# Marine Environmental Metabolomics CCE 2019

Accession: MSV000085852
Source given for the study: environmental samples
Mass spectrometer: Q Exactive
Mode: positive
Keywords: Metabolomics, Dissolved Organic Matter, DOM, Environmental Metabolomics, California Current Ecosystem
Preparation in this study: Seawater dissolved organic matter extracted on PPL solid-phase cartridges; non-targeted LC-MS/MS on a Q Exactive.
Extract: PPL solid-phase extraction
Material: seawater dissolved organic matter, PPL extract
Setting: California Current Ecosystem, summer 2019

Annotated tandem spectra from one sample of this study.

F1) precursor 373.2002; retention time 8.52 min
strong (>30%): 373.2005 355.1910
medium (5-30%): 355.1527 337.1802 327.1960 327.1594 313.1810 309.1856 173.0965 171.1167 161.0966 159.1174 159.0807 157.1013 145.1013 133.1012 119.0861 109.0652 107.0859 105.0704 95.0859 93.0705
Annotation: The ion is C22H29O5+.
Assigned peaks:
- 93.0705: C7H9+
- 95.0859: C7H11+
- 105.0704: C8H9+
- 107.0859: C8H11+
- 109.0652: C7H9O+
- 119.0861: C9H11+
- 159.0807: C11H11O+
- 159.1174: C12H15+
- 161.0966: C11H13O+
- 171.1167: C13H15+
- 173.0965: C12H13O+
- 309.1856: C21H25O2+ (loss of CH2O2 + H2O)
- 313.1810: C20H25O3+ (loss of C2H4O2)
- 327.1594: C20H23O4+ (loss of C2H6O)
- 327.1960: C21H27O3+ (loss of CH2O2)
- 337.1802: C22H25O3+ (loss of 2 H2O)
- 355.1910: C22H27O4+ (loss of H2O)
- 373.2005: C22H29O5+ precursor

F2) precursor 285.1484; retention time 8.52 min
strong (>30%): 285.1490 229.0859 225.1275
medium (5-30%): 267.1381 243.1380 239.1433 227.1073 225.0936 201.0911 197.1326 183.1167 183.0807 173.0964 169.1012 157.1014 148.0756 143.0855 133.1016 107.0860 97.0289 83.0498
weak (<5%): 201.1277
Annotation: The ion is C18H21O3+.
Assigned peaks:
- 83.0498: C5H7O+
- 97.0289: C5H5O2+ (loss of C13H16O)
- 107.0860: C8H11+ (loss of C10H10O3)
- 143.0855: C11H11+ (loss of C7H10O3)
- 169.1012: C13H13+ (loss of C5H8O3)
- 173.0964: C12H13O+ (loss of C6H8O2)
- 183.0807: C13H11O+ (loss of C5H10O2)
- 183.1167: C14H15+ (loss of C4H6O3)
- 197.1326: C15H17+ (loss of C3H4O3)
- 201.0911: C13H13O2+ (loss of C5H8O)
- 201.1277: C14H17O+ (loss of C4H4O2)
- 225.1275: C16H17O+ (loss of C2H4O2)
- 227.1073: C15H15O2+ (loss of C3H6O)
- 229.0859: C14H13O3+ (loss of C4H8)
- 239.1433: C17H19O+ (loss of CH2O2)
- 243.1380: C16H19O2+ (loss of C2H2O)
- 267.1381: C18H19O2+ (loss of H2O)
- 285.1490: C18H21O3+ precursor

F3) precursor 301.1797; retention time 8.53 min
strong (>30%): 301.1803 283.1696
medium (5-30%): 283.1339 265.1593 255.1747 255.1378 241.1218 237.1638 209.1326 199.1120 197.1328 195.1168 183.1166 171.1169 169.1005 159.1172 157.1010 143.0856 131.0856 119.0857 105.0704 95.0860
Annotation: The ion is C19H25O3+.
Assigned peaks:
- 95.0860: C7H11+
- 105.0704: C8H9+ (loss of C11H16O3)
- 119.0857: C9H11+ (loss of C10H14O3)
- 131.0856: C10H11+ (loss of C9H14O3)
- 143.0856: C11H11+ (loss of C8H14O3)
- 159.1172: C12H15+ (loss of C7H10O3)
- 171.1169: C13H15+ (loss of C6H10O3)
- 183.1166: C14H15+ (loss of C5H10O3)
- 195.1168: C15H15+ (loss of C4H10O3)
- 197.1328: C15H17+ (loss of C4H8O3)
- 199.1120: C14H15O+ (loss of C5H10O2)
- 209.1326: C16H17+ (loss of C3H8O3)
- 237.1638: C18H21+ (loss of CH2O2 + H2O)
- 255.1747: C18H23O+ (loss of CH2O2)
- 265.1593: C19H21O+ (loss of 2 H2O)
- 283.1696: C19H23O2+ (loss of H2O)
- 301.1803: C19H25O3+ precursor

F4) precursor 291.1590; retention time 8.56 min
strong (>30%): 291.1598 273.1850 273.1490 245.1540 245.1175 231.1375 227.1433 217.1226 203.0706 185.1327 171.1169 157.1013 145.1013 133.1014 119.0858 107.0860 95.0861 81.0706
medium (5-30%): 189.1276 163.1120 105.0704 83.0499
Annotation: The ion is C17H23O4+.
Assigned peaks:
- 81.0706: C6H9+
- 83.0499: C5H7O+
- 95.0861: C7H11+ (loss of C10H12O4)
- 105.0704: C8H9+ (loss of C9H14O4)
- 107.0860: C8H11+ (loss of C9H12O4)
- 119.0858: C9H11+ (loss of C8H12O4)
- 163.1120: C11H15O+ (loss of C6H8O3)
- 171.1169: C13H15+ (loss of C4H8O4)
- 185.1327: C14H17+ (loss of C3H6O4)
- 189.1276: C13H17O+ (loss of C4H6O3)
- 203.0706: C12H11O3+ (loss of C5H12O)
- 217.1226: C14H17O2+ (loss of C3H6O2)
- 227.1433: C16H19O+ (loss of CH2O2 + H2O)
- 245.1175: C15H17O3+ (loss of C2H6O)
- 245.1540: C16H21O2+ (loss of CH2O2)
- 273.1490: C17H21O3+ (loss of H2O)
- 291.1598: C17H23O4+ precursor

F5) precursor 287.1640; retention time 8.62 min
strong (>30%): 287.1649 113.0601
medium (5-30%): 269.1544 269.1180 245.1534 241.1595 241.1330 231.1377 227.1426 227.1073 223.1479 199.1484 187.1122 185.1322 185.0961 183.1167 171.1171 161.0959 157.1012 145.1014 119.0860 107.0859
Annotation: The ion is C18H23O3+.
Assigned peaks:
- 107.0859: C8H11+ (loss of C10H12O3)
- 113.0601: C6H9O2+ (loss of C12H14O)
- 119.0860: C9H11+ (loss of C9H12O3)
- 161.0959: C11H13O+ (loss of C7H10O2)
- 171.1171: C13H15+ (loss of C5H8O3)
- 183.1167: C14H15+ (loss of C4H8O3)
- 185.0961: C13H13O+ (loss of C5H10O2)
- 185.1322: C14H17+ (loss of C4H6O3)
- 187.1122: C13H15O+ (loss of C5H8O2)
- 199.1484: C15H19+ (loss of C3H4O3)
- 227.1073: C15H15O2+ (loss of C3H8O)
- 241.1595: C17H21O+ (loss of CH2O2)
- 269.1544: C18H21O2+ (loss of H2O)
- 287.1649: C18H23O3+ precursor

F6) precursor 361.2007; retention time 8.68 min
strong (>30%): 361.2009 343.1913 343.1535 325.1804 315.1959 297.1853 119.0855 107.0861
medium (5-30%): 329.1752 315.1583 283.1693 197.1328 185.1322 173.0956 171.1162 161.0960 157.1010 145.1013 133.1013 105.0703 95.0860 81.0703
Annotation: The ion is C21H29O5+.
Assigned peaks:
- 81.0703: C6H9+
- 95.0860: C7H11+
- 105.0703: C8H9+
- 107.0861: C8H11+
- 119.0855: C9H11+
- 161.0960: C11H13O+
- 185.1322: C14H17+ (loss of C7H12O5)
- 197.1328: C15H17+ (loss of C6H12O5)
- 283.1693: C19H23O2+ (loss of C2H6O3)
- 297.1853: C20H25O2+ (loss of CH2O2 + H2O)
- 315.1959: C20H27O3+ (loss of CH2O2)
- 325.1804: C21H25O3+ (loss of 2 H2O)
- 329.1752: C20H25O4+ (loss of CH4O)
- 343.1913: C21H27O4+ (loss of H2O)
- 361.2009: C21H29O5+ precursor

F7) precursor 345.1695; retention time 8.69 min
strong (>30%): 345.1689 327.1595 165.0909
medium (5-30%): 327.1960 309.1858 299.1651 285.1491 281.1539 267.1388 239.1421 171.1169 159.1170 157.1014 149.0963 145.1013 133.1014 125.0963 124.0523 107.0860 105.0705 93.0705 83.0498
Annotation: The ion is C20H25O5+.
Assigned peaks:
- 83.0498: C5H7O+
- 93.0705: C7H9+
- 105.0705: C8H9+
- 107.0860: C8H11+
- 124.0523: C7H8O2+•
- 125.0963: C8H13O+
- 149.0963: C10H13O+ (loss of C10H12O4)
- 159.1170: C12H15+ (loss of C8H10O5)
- 165.0909: C10H13O2+ (loss of C10H12O3)
- 171.1169: C13H15+ (loss of C7H10O5)
- 267.1388: C18H19O2+ (loss of C2H6O3)
- 281.1539: C19H21O2+ (loss of CH2O2 + H2O)
- 285.1491: C18H21O3+ (loss of C2H4O2)
- 299.1651: C19H23O3+ (loss of CH2O2)
- 327.1595: C20H23O4+ (loss of H2O)
- 345.1689: C20H25O5+ precursor

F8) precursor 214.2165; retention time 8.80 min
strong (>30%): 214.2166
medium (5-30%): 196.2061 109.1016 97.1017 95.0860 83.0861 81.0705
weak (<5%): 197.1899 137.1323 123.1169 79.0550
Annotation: Likely formula C13H27NO ([M+H]+, ion C13H28NO+).
Assigned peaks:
- 79.0550: C6H7+ (loss of C7H21NO)
- 81.0705: C6H9+ (loss of C7H19NO)
- 83.0861: C6H11+ (loss of C7H17NO)
- 95.0860: C7H11+ (loss of C6H17NO)
- 97.1017: C7H13+ (loss of C6H15NO)
- 109.1016: C8H13+ (loss of C5H15NO)
- 196.2061: C13H26N+ (loss of H2O)
- 214.2166: C13H28NO+ precursor
Structure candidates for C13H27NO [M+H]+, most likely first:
- 2-aminotridec-4-en-1-ol, CCCCCCCCC=CCC(N)CO 0.23
- 13-aminotridecan-2-one, CC(=O)CCCCCCCCCCCN 0.13
- 11-(oxiran-2-yl)undecan-1-amine, NCCCCCCCCCCCC1CO1 0.08
- other 0.56
